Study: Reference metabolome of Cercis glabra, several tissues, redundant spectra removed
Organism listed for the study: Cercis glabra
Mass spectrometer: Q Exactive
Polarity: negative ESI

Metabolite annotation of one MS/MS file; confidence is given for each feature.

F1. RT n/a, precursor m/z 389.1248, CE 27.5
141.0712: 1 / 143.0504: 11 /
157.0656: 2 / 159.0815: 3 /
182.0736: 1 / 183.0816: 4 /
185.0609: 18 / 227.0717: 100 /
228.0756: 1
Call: C20H22O8, seen as [M-H]-. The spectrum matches Piceid, OCC1OC(Oc2cc(O)cc(C=Cc3ccc(O)cc3)c2)C(O)C(O)C1O (MSI level 2). No standard was run, so an isomer is possible.
Peak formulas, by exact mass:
m/z 141.0712 C11H9-
m/z 143.0504 C10H7O-
m/z 157.0656 C11H9O-
m/z 159.0815 C11H11O-
m/z 183.0816 C13H11O-
m/z 185.0609 C12H9O2-
m/z 227.0717 C14H11O3-

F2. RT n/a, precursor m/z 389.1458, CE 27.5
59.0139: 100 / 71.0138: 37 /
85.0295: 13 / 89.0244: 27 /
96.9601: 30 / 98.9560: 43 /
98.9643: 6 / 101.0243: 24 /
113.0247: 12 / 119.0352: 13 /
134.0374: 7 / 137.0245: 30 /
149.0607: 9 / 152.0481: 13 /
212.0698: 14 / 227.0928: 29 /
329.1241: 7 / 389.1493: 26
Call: C17H25O10-; most likely C17H26O10 as [M-H]-. No structure assigned.
Peak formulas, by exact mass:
m/z 59.0139 C2H3O2-
m/z 71.0138 C3H3O2-
m/z 85.0295 C4H5O2-
m/z 89.0244 C3H5O3-
m/z 101.0243 C4H5O3-
m/z 113.0247 C5H5O3-
m/z 119.0352 C4H7O4-
m/z 137.0245 C7H5O3-
m/z 149.0607 C9H9O2-
m/z 152.0481 C8H8O3-•
m/z 212.0698 C10H12O5-•
m/z 227.0928 C11H15O5-
m/z 329.1241 C15H21O8- (C2H4O2 lost)
m/z 389.1493 precursor
Possible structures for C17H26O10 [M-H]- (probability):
COc1cc(CC(O)COC2OC(CO)C(O)C(O)C2O)cc(OC)c1O: 21%
Todatriol glucoside, COc1cc(CC(O)COC2OC(CO)C(O)C(O)C2O)cc(O)c1OC: 7%
not listed: 72%

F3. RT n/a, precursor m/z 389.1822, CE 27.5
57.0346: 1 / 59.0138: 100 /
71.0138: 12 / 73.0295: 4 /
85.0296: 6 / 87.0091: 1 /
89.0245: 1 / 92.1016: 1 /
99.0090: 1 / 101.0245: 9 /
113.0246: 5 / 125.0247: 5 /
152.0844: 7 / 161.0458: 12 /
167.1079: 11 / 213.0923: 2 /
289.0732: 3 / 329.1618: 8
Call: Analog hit: 2-(hydroxymethyl)-6-[[(1R,4S)-2,2,4-trimethyl-3-oxabicyclo[2.2.2]octan-5-yl]oxy]oxane-3,4,5-triol | CC1(C)OC2(C)CCC1CC2OC1OC(CO)C(O)C(O)C1O | [M+CH3COO]- | delta -2.0157 | -H2. Formula C16H26O7, [M+CH3COO]-. Treat the relationship as a lead only.
Peak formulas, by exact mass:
m/z 59.0138 C2H3O2-
m/z 71.0138 C3H3O2-
m/z 73.0295 C3H5O2-
m/z 85.0296 C4H5O2-
m/z 87.0091 C3H3O3-
m/z 89.0245 C3H5O3-
m/z 99.0090 C4H3O3-
m/z 101.0245 C4H5O3-
m/z 113.0246 C5H5O3-
m/z 161.0458 C6H9O5-
m/z 329.1618 C16H25O7- (C2H4O2 lost)

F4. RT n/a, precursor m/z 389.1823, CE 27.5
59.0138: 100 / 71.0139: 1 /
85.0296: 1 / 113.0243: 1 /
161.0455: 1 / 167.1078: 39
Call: The ion is C18H29O9-.
Peak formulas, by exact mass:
m/z 59.0138 C2H3O2-
m/z 167.1078 C10H15O2-

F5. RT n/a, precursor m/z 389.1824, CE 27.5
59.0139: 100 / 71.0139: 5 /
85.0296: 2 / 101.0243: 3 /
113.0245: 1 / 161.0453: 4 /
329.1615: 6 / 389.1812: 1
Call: The ion is C18H29O9-.
Peak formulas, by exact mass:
m/z 59.0139 C2H3O2-
m/z 71.0139 C3H3O2-
m/z 329.1615 C16H25O7- (C2H4O2 lost)
m/z 389.1812 precursor

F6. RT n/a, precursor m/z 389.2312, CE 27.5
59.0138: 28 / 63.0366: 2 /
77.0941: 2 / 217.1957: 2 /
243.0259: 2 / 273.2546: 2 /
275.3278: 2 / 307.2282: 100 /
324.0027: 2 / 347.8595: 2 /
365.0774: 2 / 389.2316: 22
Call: No confident match or formula.

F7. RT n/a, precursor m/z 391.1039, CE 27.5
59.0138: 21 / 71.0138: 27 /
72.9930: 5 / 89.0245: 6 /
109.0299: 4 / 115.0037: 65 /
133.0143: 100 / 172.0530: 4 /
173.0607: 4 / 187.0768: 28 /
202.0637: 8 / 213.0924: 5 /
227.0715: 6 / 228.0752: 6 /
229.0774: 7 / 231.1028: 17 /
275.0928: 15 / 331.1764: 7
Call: C19H19O9-; most likely C19H20O9 as [M-H]-. No structure assigned.
Peak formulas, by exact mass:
m/z 59.0138 C2H3O2-
m/z 71.0138 C3H3O2-
m/z 72.9930 C2HO3-
m/z 89.0245 C3H5O3-
m/z 109.0299 C6H5O2-
m/z 115.0037 C4H3O4-
m/z 133.0143 C4H5O5-
m/z 173.0607 C11H9O2-
m/z 187.0768 C12H11O2-
m/z 213.0924 C14H13O2-
m/z 227.0715 C14H11O3-
m/z 231.1028 C14H15O3-
m/z 275.0928 C15H15O5-

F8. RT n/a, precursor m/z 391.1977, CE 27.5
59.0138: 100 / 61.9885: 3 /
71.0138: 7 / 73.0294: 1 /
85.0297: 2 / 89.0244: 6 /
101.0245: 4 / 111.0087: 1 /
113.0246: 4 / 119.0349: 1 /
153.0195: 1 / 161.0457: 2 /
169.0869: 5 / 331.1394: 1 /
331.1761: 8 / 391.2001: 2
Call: The ion is C18H31O9-.
Peak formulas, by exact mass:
m/z 59.0138 C2H3O2-
m/z 71.0138 C3H3O2-
m/z 89.0244 C3H5O3-
m/z 169.0869 C9H13O3-
m/z 331.1761 C16H27O7- (C2H4O2 lost)
m/z 391.2001 precursor
